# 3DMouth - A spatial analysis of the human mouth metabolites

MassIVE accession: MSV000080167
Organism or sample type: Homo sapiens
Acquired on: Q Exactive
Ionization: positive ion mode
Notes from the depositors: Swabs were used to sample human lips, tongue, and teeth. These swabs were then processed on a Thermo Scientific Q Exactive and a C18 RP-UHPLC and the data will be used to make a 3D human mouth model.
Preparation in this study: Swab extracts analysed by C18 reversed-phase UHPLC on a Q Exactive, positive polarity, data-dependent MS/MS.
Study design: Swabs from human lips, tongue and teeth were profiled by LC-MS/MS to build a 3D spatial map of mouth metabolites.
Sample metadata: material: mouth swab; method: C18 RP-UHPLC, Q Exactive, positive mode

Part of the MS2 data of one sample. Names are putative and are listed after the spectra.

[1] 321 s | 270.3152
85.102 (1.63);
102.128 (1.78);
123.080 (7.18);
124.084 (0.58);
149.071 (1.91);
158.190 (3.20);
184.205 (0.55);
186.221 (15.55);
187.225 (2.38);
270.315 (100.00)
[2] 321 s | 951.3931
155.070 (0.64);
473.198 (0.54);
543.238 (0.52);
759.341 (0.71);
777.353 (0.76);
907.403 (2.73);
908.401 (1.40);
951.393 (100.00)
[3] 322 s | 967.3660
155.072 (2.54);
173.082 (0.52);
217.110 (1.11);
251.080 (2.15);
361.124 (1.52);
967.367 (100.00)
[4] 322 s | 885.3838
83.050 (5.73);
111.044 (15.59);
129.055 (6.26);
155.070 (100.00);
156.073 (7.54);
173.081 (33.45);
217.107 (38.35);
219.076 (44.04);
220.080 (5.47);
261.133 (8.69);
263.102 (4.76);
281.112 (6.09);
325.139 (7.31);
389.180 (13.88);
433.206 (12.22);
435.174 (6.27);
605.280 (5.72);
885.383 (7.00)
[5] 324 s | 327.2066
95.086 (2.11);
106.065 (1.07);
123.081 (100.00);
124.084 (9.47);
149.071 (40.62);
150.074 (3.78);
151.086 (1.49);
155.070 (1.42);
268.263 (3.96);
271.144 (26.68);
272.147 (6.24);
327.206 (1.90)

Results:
1 (270.3152): The ion is C18H40N+. Estimated probability 0.96.
Fragment ions: 270.315 C18H40N+ (precursor); 186.221 C12H28N+ (loss of C6H12); 158.190 C10H24N+ (loss of C8H16); 102.128 C6H16N+ (loss of C12H24); 85.102 C6H13+ (loss of C12H27N)
2 (951.3931): No annotation.
3 (967.3660): No confident match or formula.
4 (885.3838): Not annotated.
5 (327.2066): Ion C20H27N2O2+, likely [M+H]+ of C20H26N2O2; structure open. Estimated probability 0.97.
Fragment ions: 327.206 C20H27N2O2+ (precursor); 271.144 C16H19N2O2+ (loss of C4H8); 149.071 C8H9N2O+ (loss of C12H18O); 123.081 C8H11O+
